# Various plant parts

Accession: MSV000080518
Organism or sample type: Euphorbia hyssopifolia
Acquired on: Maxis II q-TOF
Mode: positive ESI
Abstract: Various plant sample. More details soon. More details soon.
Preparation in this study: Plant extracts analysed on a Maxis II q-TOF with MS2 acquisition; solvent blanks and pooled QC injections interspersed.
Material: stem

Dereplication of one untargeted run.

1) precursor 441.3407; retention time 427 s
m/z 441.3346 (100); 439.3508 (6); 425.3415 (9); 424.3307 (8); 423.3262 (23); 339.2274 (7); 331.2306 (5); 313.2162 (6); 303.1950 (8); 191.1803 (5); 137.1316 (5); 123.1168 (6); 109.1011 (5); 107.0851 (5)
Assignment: Composition C29H45O3+; not identified further. (p = 1.00).
Assigned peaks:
  107.0851 C8H11+
  109.1011 C8H13+
  137.1316 C10H17+
  191.1803 C14H23+
  303.1950 C19H27O3+
  313.2162 C21H29O2+
  423.3262 C29H43O2+
  441.3346 C29H45O3+ precursor

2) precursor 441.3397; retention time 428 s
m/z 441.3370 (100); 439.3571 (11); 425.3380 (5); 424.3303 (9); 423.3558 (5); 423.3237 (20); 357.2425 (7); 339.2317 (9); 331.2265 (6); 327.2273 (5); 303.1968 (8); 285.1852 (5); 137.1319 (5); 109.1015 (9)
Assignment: Composition C29H45O3+; not identified further. (p = 1.00).
Assigned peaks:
  109.1015 C8H13+
  137.1319 C10H17+
  285.1852 C19H25O2+
  303.1968 C19H27O3+
  331.2265 C21H31O3+
  339.2317 C23H31O2+
  357.2425 C23H33O3+
  423.3237 C29H43O2+
  441.3370 C29H45O3+ precursor

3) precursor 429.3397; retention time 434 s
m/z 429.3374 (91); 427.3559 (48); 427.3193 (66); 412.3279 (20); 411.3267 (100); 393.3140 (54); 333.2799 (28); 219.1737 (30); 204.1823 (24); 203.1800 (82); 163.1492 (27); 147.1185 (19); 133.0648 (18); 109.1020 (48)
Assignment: Composition C28H45O3+; not identified further. (p = 1.00).
Assigned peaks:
  109.1020 C8H13+
  133.0648 C9H9O+
  219.1737 C15H23O+
  333.2799 C22H37O2+
  393.3140 C28H41O+
  411.3267 C28H43O2+
  429.3374 C28H45O3+ precursor

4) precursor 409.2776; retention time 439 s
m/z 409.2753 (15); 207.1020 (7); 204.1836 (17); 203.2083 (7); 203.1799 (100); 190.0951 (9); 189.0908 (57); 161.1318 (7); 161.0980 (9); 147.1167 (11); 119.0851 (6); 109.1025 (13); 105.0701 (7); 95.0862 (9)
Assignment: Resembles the [M+H-H2O]+ spectrum of Ferutinin (CC1=CCC2(C)CCC(O)(C(C)C)C2C(OC(=O)c2ccc(O)cc2)C1, m/z 341.2111); the precursor differs by +C5H8. That gives C27H37O3+. The formula is firmer than the structure.
Assigned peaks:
  95.0862 C7H11+
  105.0701 C8H9+
  119.0851 C9H11+
  161.1318 C12H17+
  189.0908 C12H13O2+
  409.2753 C27H37O3+ precursor

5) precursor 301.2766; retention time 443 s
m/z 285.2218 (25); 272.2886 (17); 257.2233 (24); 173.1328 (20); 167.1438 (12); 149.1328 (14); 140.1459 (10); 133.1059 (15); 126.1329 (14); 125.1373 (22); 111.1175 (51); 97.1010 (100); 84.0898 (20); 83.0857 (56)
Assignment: Composition C18H37O3+; not identified further. (p = 0.97).
Possible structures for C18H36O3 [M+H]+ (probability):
  0.24 2-hydroxyoctadecanoate, CCCCCCCCCCCCCCCCC(O)C(=O)O
  0.06 16-hydroxy stearic acid, CCC(O)CCCCCCCCCCCCCCC(=O)O
  0.70 something else
Assigned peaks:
  83.0857 C6H11+
  97.1010 C7H13+
  111.1175 C8H15+

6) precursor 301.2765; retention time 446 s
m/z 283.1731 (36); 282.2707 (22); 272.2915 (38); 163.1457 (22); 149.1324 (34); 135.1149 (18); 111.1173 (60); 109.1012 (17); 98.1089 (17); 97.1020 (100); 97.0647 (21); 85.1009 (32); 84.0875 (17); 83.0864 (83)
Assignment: Composition C18H37O3+; not identified further. (p = 0.96).
Possible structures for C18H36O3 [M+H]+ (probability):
  0.24 2-hydroxyoctadecanoate, CCCCCCCCCCCCCCCCC(O)C(=O)O
  0.10 ethyl 11-hydroxyhexadecanoate, CCCCCC(O)CCCCCCCCCC(=O)OCC
  0.07 7-hydroxyoctadecanoic acid, CCCCCCCCCCCC(O)CCCCCC(=O)O
  0.05 8-hydroxyoctadecanoic acid, CCCCCCCCCCC(O)CCCCCCC(=O)O
  0.54 something else
Assigned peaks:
  83.0864 C6H11+
  85.1009 C6H13+
  97.0647 C6H9O+
  97.1020 C7H13+
  109.1012 C8H13+
  111.1173 C8H15+

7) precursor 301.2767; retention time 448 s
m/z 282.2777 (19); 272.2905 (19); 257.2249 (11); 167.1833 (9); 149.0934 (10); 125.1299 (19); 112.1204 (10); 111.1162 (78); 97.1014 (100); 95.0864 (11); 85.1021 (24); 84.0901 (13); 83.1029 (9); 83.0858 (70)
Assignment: Composition C18H37O3+; not identified further. (p = 0.98).
Possible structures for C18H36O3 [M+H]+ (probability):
  0.25 2-hydroxyoctadecanoate, CCCCCCCCCCCCCCCCC(O)C(=O)O
  0.04 3-hydroxyoctadecanoate, CCCCCCCCCCCCCCCC(O)CC(=O)O
  0.71 something else
Assigned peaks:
  83.0858 C6H11+
  85.1021 C6H13+
  95.0864 C7H11+
  97.1014 C7H13+
  111.1162 C8H15+

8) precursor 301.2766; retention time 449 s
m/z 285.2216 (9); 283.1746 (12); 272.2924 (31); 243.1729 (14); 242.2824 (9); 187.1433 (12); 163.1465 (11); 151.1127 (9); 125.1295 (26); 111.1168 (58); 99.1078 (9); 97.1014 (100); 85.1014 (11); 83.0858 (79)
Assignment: Composition C18H37O3+; not identified further. (p = 0.99).
Possible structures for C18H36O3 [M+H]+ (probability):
  0.30 2-hydroxyoctadecanoate, CCCCCCCCCCCCCCCCC(O)C(=O)O
  0.06 ethyl 11-hydroxyhexadecanoate, CCCCCC(O)CCCCCCCCCC(=O)OCC
  0.64 something else
Assigned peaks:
  83.0858 C6H11+
  85.1014 C6H13+
  97.1014 C7H13+
  111.1168 C8H15+

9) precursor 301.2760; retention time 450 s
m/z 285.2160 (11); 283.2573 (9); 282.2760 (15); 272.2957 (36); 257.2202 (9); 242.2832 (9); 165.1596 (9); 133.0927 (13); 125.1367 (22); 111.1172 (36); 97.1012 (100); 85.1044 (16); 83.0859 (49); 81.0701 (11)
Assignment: Composition C18H37O3+; not identified further. Likely class: Fatty Acyls. (p = 1.00).
Possible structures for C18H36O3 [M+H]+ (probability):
  0.30 2-hydroxyoctadecanoate, CCCCCCCCCCCCCCCCC(O)C(=O)O
  0.10 2-hydroxyhexadecyl acetate, CCCCCCCCCCCCCCC(O)COC(C)=O
  0.05 8-hydroxyoctadecanoic acid, CCCCCCCCCCC(O)CCCCCCC(=O)O
  0.04 5-hydroxyhexadecyl acetate, CCCCCCCCCCCC(O)CCCCOC(C)=O
  0.51 something else
Assigned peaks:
  81.0701 C6H9+
  83.0859 C6H11+
  97.1012 C7H13+
  111.1172 C8H15+

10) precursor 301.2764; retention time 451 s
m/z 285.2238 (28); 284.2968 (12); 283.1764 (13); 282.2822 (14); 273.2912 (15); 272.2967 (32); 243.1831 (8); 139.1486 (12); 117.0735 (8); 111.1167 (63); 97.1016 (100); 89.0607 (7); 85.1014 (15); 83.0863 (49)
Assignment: Composition C18H37O3+; not identified further. (p = 0.99).
Possible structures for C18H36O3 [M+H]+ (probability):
  0.24 2-hydroxyoctadecanoate, CCCCCCCCCCCCCCCCC(O)C(=O)O
  0.07 ethyl 11-hydroxyhexadecanoate, CCCCCC(O)CCCCCCCCCC(=O)OCC
  0.06 3-hydroxyoctadecanoate, CCCCCCCCCCCCCCCC(O)CC(=O)O
  0.06 5-hydroxyhexadecyl acetate, CCCCCCCCCCCC(O)CCCCOC(C)=O
  0.57 something else
Assigned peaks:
  83.0863 C6H11+
  85.1014 C6H13+
  97.1016 C7H13+
  111.1167 C8H15+
  139.1486 C10H19+

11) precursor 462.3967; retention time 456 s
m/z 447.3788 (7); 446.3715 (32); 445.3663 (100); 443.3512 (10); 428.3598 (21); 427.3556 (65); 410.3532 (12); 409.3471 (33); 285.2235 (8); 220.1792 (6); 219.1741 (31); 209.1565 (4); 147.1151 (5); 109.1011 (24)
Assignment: Ion C29H52NO3+, likely [M+NH4]+ of C29H48O3; structure open. (p = 0.95).
Assigned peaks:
  109.1011 C8H13+
  219.1741 C15H23O+
  409.3471 C29H45O+
  427.3556 C29H47O2+
  445.3663 C29H49O3+

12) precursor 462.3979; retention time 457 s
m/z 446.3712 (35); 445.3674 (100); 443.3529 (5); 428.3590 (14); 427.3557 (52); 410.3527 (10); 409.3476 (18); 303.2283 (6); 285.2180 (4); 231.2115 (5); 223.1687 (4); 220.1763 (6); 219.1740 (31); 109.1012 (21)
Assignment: Ion C29H52NO3+, likely [M+NH4]+ of C29H48O3; structure open. (p = 0.96).
Assigned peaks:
  109.1012 C8H13+
  219.1740 C15H23O+
  231.2115 C17H27+
  409.3476 C29H45O+
  427.3557 C29H47O2+
  445.3674 C29H49O3+

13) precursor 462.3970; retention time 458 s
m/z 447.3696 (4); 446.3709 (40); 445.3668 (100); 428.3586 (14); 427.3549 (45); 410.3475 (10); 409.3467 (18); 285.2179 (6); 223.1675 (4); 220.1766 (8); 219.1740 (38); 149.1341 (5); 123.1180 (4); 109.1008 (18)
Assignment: Ion C29H52NO3+, likely [M+NH4]+ of C29H48O3; structure open. (p = 0.96).
Assigned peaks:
  109.1008 C8H13+
  219.1740 C15H23O+
  409.3467 C29H45O+
  427.3549 C29H47O2+
  445.3668 C29H49O3+

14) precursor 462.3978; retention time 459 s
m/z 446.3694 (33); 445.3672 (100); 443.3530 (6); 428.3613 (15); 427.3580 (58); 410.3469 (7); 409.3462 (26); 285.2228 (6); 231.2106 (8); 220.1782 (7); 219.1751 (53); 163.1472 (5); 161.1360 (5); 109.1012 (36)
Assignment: Ion C29H52NO3+, likely [M+NH4]+ of C29H48O3; structure open. (p = 0.96).
Assigned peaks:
  109.1012 C8H13+
  219.1751 C15H23O+
  231.2106 C17H27+
  409.3462 C29H45O+
  427.3580 C29H47O2+
  445.3672 C29H49O3+

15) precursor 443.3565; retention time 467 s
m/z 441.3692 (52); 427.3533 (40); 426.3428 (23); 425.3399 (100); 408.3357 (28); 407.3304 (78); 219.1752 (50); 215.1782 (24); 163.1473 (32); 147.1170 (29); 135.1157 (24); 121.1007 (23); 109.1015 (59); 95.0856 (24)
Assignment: Ion C29H47O3+, likely [M+H]+ of C29H46O3; structure open. (p = 0.91).
Assigned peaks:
  95.0856 C7H11+
  109.1015 C8H13+
  219.1752 C15H23O+
  407.3304 C29H43O+
  425.3399 C29H45O2+

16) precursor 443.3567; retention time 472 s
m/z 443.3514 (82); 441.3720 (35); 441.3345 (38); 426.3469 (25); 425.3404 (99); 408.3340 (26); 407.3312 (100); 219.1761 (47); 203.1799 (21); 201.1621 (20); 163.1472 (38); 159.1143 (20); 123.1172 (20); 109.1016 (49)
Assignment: Ion C29H47O3+, likely [M+H]+ of C29H46O3; structure open. (p = 0.92).
Assigned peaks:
  109.1016 C8H13+
  407.3312 C29H43O+
  425.3404 C29H45O2+
  443.3514 C29H47O3+ precursor

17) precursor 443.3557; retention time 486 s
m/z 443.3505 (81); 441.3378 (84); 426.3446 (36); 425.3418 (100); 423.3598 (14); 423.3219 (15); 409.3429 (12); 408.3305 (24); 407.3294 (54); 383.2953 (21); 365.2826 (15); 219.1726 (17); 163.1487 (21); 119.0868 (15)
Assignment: Ion C29H47O3+, likely [M+H]+ of C29H46O3; structure open. (p = 0.90).
Assigned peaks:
  365.2826 C26H37O+
  383.2953 C26H39O2+
  407.3294 C29H43O+
  425.3418 C29H45O2+
  443.3505 C29H47O3+ precursor

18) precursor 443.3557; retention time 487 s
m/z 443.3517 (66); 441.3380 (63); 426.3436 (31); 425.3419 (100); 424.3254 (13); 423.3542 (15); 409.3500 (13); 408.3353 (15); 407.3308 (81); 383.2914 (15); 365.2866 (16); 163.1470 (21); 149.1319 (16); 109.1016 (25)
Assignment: Composition C29H47O3+; not identified further. (p = 1.00).
Assigned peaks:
  109.1016 C8H13+
  407.3308 C29H43O+
  425.3419 C29H45O2+
  443.3517 C29H47O3+ precursor

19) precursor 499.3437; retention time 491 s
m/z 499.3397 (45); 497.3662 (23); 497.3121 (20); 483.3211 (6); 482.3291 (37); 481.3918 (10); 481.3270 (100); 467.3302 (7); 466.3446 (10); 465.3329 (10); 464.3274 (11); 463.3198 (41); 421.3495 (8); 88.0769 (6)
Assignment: Unassigned.

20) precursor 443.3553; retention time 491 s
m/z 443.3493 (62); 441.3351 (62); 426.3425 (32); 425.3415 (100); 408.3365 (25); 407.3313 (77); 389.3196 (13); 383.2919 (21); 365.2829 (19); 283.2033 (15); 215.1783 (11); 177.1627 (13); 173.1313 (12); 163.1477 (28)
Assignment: Composition C29H47O3+; not identified further. (p = 1.00).
Assigned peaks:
  215.1783 C16H23+
  365.2829 C26H37O+
  389.3196 C29H41+
  407.3313 C29H43O+
  425.3415 C29H45O2+
  443.3493 C29H47O3+ precursor
